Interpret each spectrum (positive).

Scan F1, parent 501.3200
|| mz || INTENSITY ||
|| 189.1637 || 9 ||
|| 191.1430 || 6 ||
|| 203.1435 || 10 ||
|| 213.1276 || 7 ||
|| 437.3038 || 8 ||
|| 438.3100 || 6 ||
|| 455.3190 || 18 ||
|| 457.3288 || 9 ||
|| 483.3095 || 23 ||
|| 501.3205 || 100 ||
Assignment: Ion formula C30H45O6+; adduct and structure open. Estimated probability 0.99. RT = 294 s.
Peak formulas, by exact mass: 501.3205 = C30H45O6+ precursor | 483.3095 = C30H43O5+ (H2O lost) | 457.3288 = C29H45O4+ (CO2 lost) | 437.3038 = C29H41O3+ (CH2O2 + H2O lost) | 213.1276 = C15H17O+ | 203.1435 = C14H19O+ | 191.1430 = C13H19O+ | 189.1637 = C14H21+

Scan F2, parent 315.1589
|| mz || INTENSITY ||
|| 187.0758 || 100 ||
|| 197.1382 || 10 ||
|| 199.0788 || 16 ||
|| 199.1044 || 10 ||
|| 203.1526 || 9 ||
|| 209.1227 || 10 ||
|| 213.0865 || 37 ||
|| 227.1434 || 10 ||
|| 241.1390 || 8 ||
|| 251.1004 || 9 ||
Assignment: Ion formula C19H23O4+; adduct and structure open. Estimated probability 0.93. RT = 299 s.
Peak formulas, by exact mass: 227.1434 = C16H19O+ (C3H4O3 lost) | 187.0758 = C12H11O2+

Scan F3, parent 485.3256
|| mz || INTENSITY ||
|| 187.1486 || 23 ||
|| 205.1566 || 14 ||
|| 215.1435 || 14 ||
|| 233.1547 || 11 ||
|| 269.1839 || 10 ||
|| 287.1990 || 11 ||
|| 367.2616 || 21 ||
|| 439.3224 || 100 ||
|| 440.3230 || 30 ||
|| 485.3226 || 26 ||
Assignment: Ion formula C30H45O5+; adduct and structure open. Estimated probability 0.99. RT = 368 s.
Peak formulas, by exact mass: 485.3226 = C30H45O5+ precursor | 439.3224 = C29H43O3+ (CH2O2 lost) | 367.2616 = C25H35O2+ | 287.1990 = C19H27O2+ | 215.1435 = C15H19O+ | 187.1486 = C14H19+

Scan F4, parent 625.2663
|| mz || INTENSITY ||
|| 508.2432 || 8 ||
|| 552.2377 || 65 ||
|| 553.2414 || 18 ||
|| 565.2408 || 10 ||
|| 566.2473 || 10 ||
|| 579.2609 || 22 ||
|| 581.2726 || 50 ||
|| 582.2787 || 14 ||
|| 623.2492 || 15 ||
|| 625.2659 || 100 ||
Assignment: Likely formula C35H36N4O7 ([M+H]+, ion C35H37N4O7+). Likely class: Tetrapyrroles and derivatives. Estimated probability 0.95. RT = 412 s.
Peak formulas, by exact mass: 625.2659 = C35H37N4O7+ precursor | 581.2726 = C34H37N4O5+ (CO2 lost) | 579.2609 = C34H35N4O5+ (CH2O2 lost) | 552.2377 = C34H34NO6+ (CH3N3O lost)
Chance of each structure for C35H36N4O7 [M+H]+: CC1=C(CCC(=O)O)C2=CC3=NC(=Cc4[nH]c(c(=C(C)O)c4C)=CC4=NC(=CC1=N2)C(CCC(=O)O)=C4C)C(C)=C3CCC(=O)O 13% | not listed 87%

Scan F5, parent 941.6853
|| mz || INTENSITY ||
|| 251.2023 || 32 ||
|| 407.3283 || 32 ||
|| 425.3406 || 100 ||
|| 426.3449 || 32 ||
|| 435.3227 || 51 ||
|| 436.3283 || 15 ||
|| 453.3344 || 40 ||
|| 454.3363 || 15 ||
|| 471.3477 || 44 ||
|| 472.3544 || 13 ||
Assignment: Ion formula C60H93O8+; adduct and structure open. Another ion of the same compound would help confirm this. Estimated probability 0.95. RT = 415 s.
Peak formulas, by exact mass: 472.3544 = C30H48O4+• | 471.3477 = C30H47O4+ | 453.3344 = C30H45O3+ | 425.3406 = C29H45O2+

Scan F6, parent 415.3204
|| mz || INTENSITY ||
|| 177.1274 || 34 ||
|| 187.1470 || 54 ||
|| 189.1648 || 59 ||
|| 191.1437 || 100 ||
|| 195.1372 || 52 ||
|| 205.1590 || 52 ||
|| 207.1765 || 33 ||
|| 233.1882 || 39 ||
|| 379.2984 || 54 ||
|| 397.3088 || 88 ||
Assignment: Ion formula C27H43O3+; adduct and structure open. Estimated probability 1.00. RT = 452 s.
Peak formulas, by exact mass: 397.3088 = C27H41O2+ (H2O lost) | 379.2984 = C27H39O+ (2 H2O lost) | 205.1590 = C14H21O+ | 195.1372 = C12H19O2+ | 191.1437 = C13H19O+ | 187.1470 = C14H19+ | 177.1274 = C12H17O+

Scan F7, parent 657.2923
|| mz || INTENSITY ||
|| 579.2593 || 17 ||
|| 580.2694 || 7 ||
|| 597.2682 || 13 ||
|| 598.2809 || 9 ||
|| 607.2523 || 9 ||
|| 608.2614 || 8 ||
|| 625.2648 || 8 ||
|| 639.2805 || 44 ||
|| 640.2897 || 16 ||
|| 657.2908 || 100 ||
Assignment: Likely formula C36H40N4O8 ([M+H]+, ion C36H41N4O8+). Likely class: Tetrapyrroles and derivatives. Estimated probability 0.93. RT = 457 s.
Peak formulas, by exact mass: 657.2908 = C36H41N4O8+ precursor | 640.2897 = C36H40N4O7+• | 639.2805 = C36H39N4O7+ (H2O lost) | 625.2648 = C35H37N4O7+ (CH4O lost) | 608.2614 = C35H36N4O6+• | 607.2523 = C35H35N4O6+ (CH6O2 lost) | 597.2682 = C34H37N4O6+ (C2H4O2 lost) | 579.2593 = C34H35N4O5+ (C2H6O3 lost)

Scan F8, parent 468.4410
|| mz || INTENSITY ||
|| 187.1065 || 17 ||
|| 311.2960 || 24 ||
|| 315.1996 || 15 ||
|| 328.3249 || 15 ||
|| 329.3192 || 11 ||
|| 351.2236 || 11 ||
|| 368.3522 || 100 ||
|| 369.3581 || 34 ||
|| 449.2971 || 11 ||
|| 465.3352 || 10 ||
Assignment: Ion formula C29H58NO3+; adduct and structure open. Estimated probability 0.91. RT = 483 s.
Peak formulas, by exact mass: 368.3522 = C23H46NO2+

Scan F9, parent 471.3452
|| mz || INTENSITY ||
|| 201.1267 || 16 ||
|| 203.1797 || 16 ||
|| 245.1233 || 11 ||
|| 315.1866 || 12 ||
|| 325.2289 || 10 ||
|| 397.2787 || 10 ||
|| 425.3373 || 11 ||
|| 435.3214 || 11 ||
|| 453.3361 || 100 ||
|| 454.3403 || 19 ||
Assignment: Ion formula C30H47O4+; adduct and structure open. Estimated probability 0.97. RT = 491 s.
Peak formulas, by exact mass: 453.3361 = C30H45O3+ (H2O lost) | 203.1797 = C15H23+ | 201.1267 = C14H17O+
Chance of each structure for C30H46O4 [M+H]+: enoxolone, CC1(C(=O)O)CCC2(C)CCC3(C)C(=CC(=O)C4C5(C)CCC(O)C(C)(C)C5CCC43C)C2C1 21% | Gypsogenin, CC1(C)CCC2(C(=O)O)CCC3(C)C(=CCC4C5(C)CCC(O)C(C)(C=O)C5CCC43C)C2C1 5% | not listed 74%

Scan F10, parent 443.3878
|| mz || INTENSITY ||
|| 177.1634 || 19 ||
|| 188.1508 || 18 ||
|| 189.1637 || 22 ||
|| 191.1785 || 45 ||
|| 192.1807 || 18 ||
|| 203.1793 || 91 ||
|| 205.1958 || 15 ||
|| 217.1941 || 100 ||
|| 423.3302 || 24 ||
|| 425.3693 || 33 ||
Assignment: Ion formula C30H51O2+; adduct and structure open. Likely class: Prenol lipids. Estimated probability 0.99. RT = 497 s.
Peak formulas, by exact mass: 217.1941 = C16H25+ | 205.1958 = C15H25+ | 203.1793 = C15H23+ | 191.1785 = C14H23+ | 189.1637 = C14H21+ | 177.1634 = C13H21+
Chance of each structure for C30H50O2 [M+H]+: 3-epi-glochidiol, C=C(C)C1CCC2(C)CCC3(C)C(CCC4C5(C)C(O)CC(O)C(C)(C)C5CCC43C)C12 19% | Betulin, C=C(C)C1CCC2(CO)CCC3(C)C(CCC4C5(C)CCC(O)C(C)(C)C5CCC43C)C12 6% | 22-hydroxy-6-hopanone, CC(C)(O)C1CCC2(C)C1CCC1(C)C2CCC2C3(C)CCCC(C)(C)C3C(=O)CC21C 6% | Calenduladiol, C=C(C)C1CCC2(C)C(O)CC3(C)C(CCC4C5(C)CCC(O)C(C)(C)C5CCC43C)C12 5% | not listed 64%

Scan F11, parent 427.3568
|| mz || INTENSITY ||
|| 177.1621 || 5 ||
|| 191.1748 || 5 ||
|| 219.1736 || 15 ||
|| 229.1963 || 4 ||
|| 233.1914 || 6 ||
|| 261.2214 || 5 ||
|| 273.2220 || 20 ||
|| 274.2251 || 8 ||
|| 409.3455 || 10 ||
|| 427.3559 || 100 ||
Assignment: Ion formula C29H47O2+; adduct and structure open. Estimated probability 0.98. RT = 529 s.
Peak formulas, by exact mass: 427.3559 = C29H47O2+ precursor | 409.3455 = C29H45O+ (H2O lost) | 273.2220 = C19H29O+ | 261.2214 = C18H29O+ | 219.1736 = C15H23O+

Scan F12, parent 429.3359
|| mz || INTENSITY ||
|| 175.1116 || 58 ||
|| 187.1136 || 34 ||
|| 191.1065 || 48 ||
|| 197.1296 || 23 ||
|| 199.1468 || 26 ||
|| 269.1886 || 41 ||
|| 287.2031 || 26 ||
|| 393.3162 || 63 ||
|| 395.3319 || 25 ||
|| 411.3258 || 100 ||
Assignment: Ion formula C28H45O3+; adduct and structure open. Estimated probability 1.00. RT = 536 s.
Peak formulas, by exact mass: 411.3258 = C28H43O2+ (H2O lost) | 393.3162 = C28H41O+ (2 H2O lost) | 269.1886 = C19H25O+ | 191.1065 = C12H15O2+ | 175.1116 = C12H15O+

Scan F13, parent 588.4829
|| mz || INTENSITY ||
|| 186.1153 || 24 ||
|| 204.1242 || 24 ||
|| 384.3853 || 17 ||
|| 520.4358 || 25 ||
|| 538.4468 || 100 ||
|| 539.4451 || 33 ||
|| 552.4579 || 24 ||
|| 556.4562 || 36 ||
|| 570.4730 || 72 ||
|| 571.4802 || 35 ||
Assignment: Likely formula C33H65NO7 ([M+H]+, ion C33H66NO7+). Estimated probability 0.93. RT = 564 s.
Peak formulas, by exact mass: 570.4730 = C33H64NO6+ (H2O lost) | 556.4562 = C32H62NO6+ (CH4O lost) | 538.4468 = C32H60NO5+ (CH6O2 lost) | 520.4358 = C32H58NO4+ (CH8O3 lost)

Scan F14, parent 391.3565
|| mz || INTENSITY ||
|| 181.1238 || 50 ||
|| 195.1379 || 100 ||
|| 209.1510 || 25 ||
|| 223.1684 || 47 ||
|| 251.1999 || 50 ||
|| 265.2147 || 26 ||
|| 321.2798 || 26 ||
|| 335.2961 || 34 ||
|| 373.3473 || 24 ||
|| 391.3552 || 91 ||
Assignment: Ion formula C26H47O2+; adduct and structure open. Estimated probability 0.93. RT = 599 s.
Peak formulas, by exact mass: 391.3552 = C26H47O2+ precursor | 373.3473 = C26H45O+ (H2O lost) | 321.2798 = C21H37O2+ (C5H10 lost) | 265.2147 = C17H29O2+ | 251.1999 = C16H27O2+ | 223.1684 = C14H23O2+ | 195.1379 = C12H19O2+

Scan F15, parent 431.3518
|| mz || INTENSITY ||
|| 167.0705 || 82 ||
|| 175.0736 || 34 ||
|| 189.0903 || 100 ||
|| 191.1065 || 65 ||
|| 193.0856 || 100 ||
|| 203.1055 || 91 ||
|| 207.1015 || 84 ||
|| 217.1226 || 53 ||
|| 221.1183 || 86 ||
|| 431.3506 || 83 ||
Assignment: Ion formula C28H47O3+; adduct and structure open. Estimated probability 0.99. RT = 608 s.
Peak formulas, by exact mass: 431.3506 = C28H47O3+ precursor | 217.1226 = C14H17O2+ | 207.1015 = C12H15O3+ | 203.1055 = C13H15O2+ | 193.0856 = C11H13O3+ | 191.1065 = C12H15O2+ | 189.0903 = C12H13O2+ | 167.0705 = C9H11O3+

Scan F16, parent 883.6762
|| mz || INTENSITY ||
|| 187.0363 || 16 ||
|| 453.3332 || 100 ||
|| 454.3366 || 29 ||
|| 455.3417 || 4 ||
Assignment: Ion formula C56H92NaO6+; adduct and structure open. Another ion of the same compound would help confirm this. Estimated probability 0.96. RT = 609 s.
Peak formulas, by exact mass: 453.3332 = C28H46NaO3+ | 187.0363 = C9H8NaO3+

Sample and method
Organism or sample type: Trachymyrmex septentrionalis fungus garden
Mass spectrometer: maXis
Method: C18 reversed phase, ESI, maXis Q-TOF
Extract: dichloromethane/methanol
Material: fungus garden
Project: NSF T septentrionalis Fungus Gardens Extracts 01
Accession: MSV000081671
